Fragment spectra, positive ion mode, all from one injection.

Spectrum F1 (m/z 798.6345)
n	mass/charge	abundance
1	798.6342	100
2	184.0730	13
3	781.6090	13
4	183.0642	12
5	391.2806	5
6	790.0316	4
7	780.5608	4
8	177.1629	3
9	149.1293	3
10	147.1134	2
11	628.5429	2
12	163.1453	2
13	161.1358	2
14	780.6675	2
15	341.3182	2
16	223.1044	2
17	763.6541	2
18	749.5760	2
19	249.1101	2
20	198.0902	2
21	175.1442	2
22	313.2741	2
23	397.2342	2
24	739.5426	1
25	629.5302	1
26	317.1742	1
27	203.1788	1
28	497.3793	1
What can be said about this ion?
Level 4: C46H89NO7P+. Retention 498 s.
Fragment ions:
- 177.1629 C13H21+
- 183.0642 C9H11O4+
- 203.1788 C15H23+
- 313.2741 C19H37O3+
- 341.3182 C25H41+
- 397.2342 C18H38O7P+
- 497.3793 C29H54O4P+
- 628.5429 C37H75NO4P+ loss of C9H14O3
- 629.5302 C37H74O5P+ loss of C9H15NO2
- 781.6090 C46H86O7P+ loss of NH3
- 798.6342 precursor

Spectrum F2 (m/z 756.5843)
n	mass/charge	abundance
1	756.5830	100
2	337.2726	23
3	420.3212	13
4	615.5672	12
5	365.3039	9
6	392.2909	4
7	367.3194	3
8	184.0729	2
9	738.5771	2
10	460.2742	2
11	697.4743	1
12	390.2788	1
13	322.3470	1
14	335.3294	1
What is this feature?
Level 4: C43H83NO7P+. Retention 472 s.
Fragment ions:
- 322.3470 C22H44N+
- 335.3294 C23H43O+
- 337.2726 C21H37O3+
- 365.3039 C23H41O3+
- 367.3194 C23H43O3+
- 392.2909 C20H43NO4P+
- 420.3212 C22H47NO4P+
- 738.5771 C43H81NO6P+ loss of H2O
- 756.5830 precursor

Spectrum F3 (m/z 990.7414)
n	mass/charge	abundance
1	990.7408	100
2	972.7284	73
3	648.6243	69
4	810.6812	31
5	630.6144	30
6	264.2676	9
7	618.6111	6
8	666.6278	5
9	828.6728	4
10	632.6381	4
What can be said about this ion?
Unassigned. Retention 479 s.

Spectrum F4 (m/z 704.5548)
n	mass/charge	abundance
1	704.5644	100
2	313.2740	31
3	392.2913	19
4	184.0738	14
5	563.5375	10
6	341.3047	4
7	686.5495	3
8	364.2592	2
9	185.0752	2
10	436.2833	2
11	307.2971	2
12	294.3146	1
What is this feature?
Ion formula C39H79NO7P+; adduct and structure open. Likely class: Glycerophospholipids. (p = 0.99). Retention 460 s.
Fragment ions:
- 294.3146 C20H40N+
- 313.2740 C19H37O3+
- 341.3047 C21H41O3+
- 364.2592 C18H39NO4P+
- 392.2913 C20H43NO4P+
- 436.2833 C21H43NO6P+
- 563.5375 C37H71O3+ loss of C2H8NO4P
- 686.5495 C39H77NO6P+ loss of H2O
- 704.5644 precursor

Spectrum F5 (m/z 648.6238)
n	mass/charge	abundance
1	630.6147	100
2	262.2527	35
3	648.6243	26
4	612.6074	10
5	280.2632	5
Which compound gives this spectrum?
Ion formula C42H82NO3+; adduct and structure open. Likely class: Sphingolipids. (p = 1.00). Retention 462 s.
Fragment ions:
- 262.2527 C18H32N+
- 280.2632 C18H34NO+
- 612.6074 C42H78NO+ loss of 2 H2O
- 630.6147 C42H80NO2+ loss of H2O
- 648.6243 precursor

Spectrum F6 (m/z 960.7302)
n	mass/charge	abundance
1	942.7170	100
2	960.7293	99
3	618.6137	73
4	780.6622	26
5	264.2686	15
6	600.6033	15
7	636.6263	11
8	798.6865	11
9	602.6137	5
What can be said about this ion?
C53H102NO13+; most likely C53H101NO13 as [M+H]+. No structure assigned. Likely class: Sphingolipids. (p = 1.00). Retention 471 s.
Fragment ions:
- 264.2686 C18H34N+
- 600.6033 C41H78NO+
- 618.6137 C41H80NO2+
- 636.6263 C41H82NO3+
- 798.6865 C47H92NO8+ loss of C6H10O5
- 942.7170 C53H100NO12+ loss of H2O
- 960.7293 precursor

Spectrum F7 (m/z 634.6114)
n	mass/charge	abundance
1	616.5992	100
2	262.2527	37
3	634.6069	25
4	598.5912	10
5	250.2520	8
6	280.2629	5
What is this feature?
Ion formula C41H80NO3+; adduct and structure open. (p = 1.00). Retention 495 s.
Fragment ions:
- 250.2520 C17H32N+
- 262.2527 C18H32N+
- 280.2629 C18H34NO+
- 598.5912 C41H76NO+ loss of 2 H2O
- 616.5992 C41H78NO2+ loss of H2O
- 634.6069 precursor

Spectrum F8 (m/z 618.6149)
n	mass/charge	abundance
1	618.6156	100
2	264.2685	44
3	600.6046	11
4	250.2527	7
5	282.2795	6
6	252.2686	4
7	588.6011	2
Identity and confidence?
Ion formula C41H80NO2+; adduct and structure open. Likely class: Sphingolipids. (p = 1.00). Retention 520 s.
Fragment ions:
- 250.2527 C17H32N+
- 252.2686 C17H34N+
- 264.2685 C18H34N+
- 282.2795 C18H36NO+
- 600.6046 C41H78NO+ loss of H2O
- 618.6156 precursor

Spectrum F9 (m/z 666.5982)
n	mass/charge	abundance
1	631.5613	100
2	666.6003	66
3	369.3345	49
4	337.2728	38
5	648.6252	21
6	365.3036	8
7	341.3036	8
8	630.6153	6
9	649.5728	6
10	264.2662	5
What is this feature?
Level 3: DG 18:2_20:0 | C41H76O5 | [M+NH4]+. Retention 514 s.
Fragment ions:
- 337.2728 C21H37O3+
- 341.3036 C21H41O3+
- 365.3036 C23H41O3+
- 369.3345 C23H45O3+
- 631.5613 C41H75O4+ loss of H2O + NH3
- 649.5728 C41H77O5+ loss of NH3
- 666.6003 precursor

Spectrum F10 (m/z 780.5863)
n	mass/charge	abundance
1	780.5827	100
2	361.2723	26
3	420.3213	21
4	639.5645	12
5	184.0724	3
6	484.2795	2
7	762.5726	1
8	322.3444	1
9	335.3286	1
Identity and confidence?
Level 4: C45H83NO7P+. Retention 473 s.
Fragment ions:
- 322.3444 C22H44N+
- 335.3286 C23H43O+
- 361.2723 C23H37O3+
- 420.3213 C22H47NO4P+
- 484.2795 C25H43NO6P+
- 780.5827 precursor

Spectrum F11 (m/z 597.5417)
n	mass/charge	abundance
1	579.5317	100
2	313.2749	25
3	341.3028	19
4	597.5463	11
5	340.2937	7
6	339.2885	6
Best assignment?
C37H73O5+; most likely C37H72O5 as [M+H]+. No structure assigned. Likely class: Glycerolipids. (p = 0.99). Retention 504 s.
Fragment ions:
- 313.2749 C19H37O3+
- 339.2885 C21H39O3+
- 341.3028 C21H41O3+
- 579.5317 C37H71O4+ loss of H2O
- 597.5463 precursor

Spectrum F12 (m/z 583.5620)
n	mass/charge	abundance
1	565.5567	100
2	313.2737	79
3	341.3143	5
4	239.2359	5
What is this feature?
Ion formula C37H75O4+; adduct and structure open. Likely class: Glycerolipids. (p = 1.00). Retention 530 s.
Fragment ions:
- 239.2359 C16H31O+
- 313.2737 C19H37O3+
- 565.5567 C37H73O3+ loss of H2O

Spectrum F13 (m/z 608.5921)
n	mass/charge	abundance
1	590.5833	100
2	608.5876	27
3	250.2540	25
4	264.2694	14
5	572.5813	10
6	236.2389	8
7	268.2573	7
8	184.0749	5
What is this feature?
C39H78NO3+; most likely C39H77NO3 as [M+H]+. No structure assigned. Likely class: Sphingolipids. (p = 0.99). Retention 495 s.
Fragment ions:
- 236.2389 C16H30N+
- 250.2540 C17H32N+
- 264.2694 C18H34N+
- 572.5813 C39H74NO+ loss of 2 H2O
- 590.5833 C39H76NO2+ loss of H2O

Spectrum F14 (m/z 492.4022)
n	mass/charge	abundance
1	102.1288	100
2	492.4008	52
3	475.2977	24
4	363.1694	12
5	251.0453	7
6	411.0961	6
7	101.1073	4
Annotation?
Unknown. Retention 533 s.

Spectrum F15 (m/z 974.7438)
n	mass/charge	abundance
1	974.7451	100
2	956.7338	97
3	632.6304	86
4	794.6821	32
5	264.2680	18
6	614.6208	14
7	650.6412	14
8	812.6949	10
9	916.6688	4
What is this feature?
C54H104NO13+; most likely C54H103NO13 as [M+H]+. No structure assigned. Likely class: Sphingolipids. (p = 1.00). Retention 486 s.
Fragment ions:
- 264.2680 C18H34N+
- 614.6208 C42H80NO+
- 632.6304 C42H82NO2+
- 650.6412 C42H84NO3+
- 794.6821 C48H92NO7+ loss of C6H12O6
- 812.6949 C48H94NO8+ loss of C6H10O5
- 916.6688 C50H94NO13+ loss of C4H10
- 956.7338 C54H102NO12+ loss of H2O
- 974.7451 precursor

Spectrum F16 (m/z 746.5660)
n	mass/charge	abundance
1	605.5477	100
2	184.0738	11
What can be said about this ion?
Ion formula C41H81NO8P+; adduct and structure open. Likely class: Glycerophospholipids. (p = 1.00). Retention 447 s.
Fragment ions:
- 605.5477 C39H73O4+ loss of C2H8NO4P

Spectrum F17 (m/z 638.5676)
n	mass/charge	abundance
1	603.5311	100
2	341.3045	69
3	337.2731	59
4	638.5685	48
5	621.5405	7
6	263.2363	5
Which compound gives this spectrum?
DG 18:0_18:2, C39H72O5, [M+NH4]+; diacylglycerol by its class-specific fragments. Retention 485 s.
Fragment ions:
- 263.2363 C18H31O+
- 337.2731 C21H37O3+
- 341.3045 C21H41O3+
- 603.5311 C39H71O4+ loss of H2O + NH3
- 621.5405 C39H73O5+ loss of NH3
- 638.5685 precursor

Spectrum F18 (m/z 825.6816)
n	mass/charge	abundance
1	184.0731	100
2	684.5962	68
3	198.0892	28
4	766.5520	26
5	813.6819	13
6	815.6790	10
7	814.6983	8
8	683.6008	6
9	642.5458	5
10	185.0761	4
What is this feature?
Ion formula C48H94N2O6P+; adduct and structure open. Likely class: Sphingolipids. (p = 0.95). Retention 465 s.
Fragment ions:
- 198.0892 C6H17NO4P+

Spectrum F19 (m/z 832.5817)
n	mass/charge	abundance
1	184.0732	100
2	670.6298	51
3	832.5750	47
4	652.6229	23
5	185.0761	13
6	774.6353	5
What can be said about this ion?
phosphatidylcholine; PC 40:7; C48H82NO8P; [M+H]+. Retention 458 s.

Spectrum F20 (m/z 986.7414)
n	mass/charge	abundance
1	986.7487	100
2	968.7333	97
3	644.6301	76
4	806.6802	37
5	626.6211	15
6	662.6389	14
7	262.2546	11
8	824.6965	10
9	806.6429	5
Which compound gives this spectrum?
C55H104NO13+; most likely C55H103NO13 as [M+H]+. No structure assigned. Likely class: Sphingolipids. (p = 0.98). Retention 478 s.
Fragment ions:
- 262.2546 C18H32N+
- 644.6301 C43H82NO2+
- 824.6965 C49H94NO8+ loss of C6H10O5
- 968.7333 C55H102NO12+ loss of H2O
- 986.7487 precursor

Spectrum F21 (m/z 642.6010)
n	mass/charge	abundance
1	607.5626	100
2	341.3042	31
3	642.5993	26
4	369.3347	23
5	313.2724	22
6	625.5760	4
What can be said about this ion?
Level 3: DG 36:0 | C39H76O5 | [M+NH4]+. Sum composition; the individual chains are not resolved. Retention 528 s.
Fragment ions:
- 313.2724 C19H37O3+
- 341.3042 C21H41O3+
- 369.3347 C23H45O3+
- 607.5626 C39H75O4+ loss of H2O + NH3
- 625.5760 C39H77O5+ loss of NH3
- 642.5993 precursor

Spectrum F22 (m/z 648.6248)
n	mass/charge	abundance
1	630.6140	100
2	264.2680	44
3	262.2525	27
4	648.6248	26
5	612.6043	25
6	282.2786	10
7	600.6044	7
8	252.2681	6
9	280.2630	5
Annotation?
ceramide; Cer 42:2;O2; C42H81NO3; [M+H]+. Retention 508 s.
Fragment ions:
- 252.2681 C17H34N+
- 262.2525 C18H32N+
- 264.2680 C18H34N+
- 280.2630 C18H34NO+
- 282.2786 C18H36NO+
- 600.6044 C41H78NO+ loss of CH4O2
- 612.6043 C42H78NO+ loss of 2 H2O
- 630.6140 C42H80NO2+ loss of H2O
- 648.6248 precursor

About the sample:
Species: Mus musculus
Health: control
Material: kidney
Genotype: db/m
Enos background: +/+
Dataset: Metabolomics Workbench ST000672 - GNPS - Diabetic Microvascular Plasma/Tissue Comparison (part II)
Tags: Metabolomics Workbench, ST000672, MS analysis
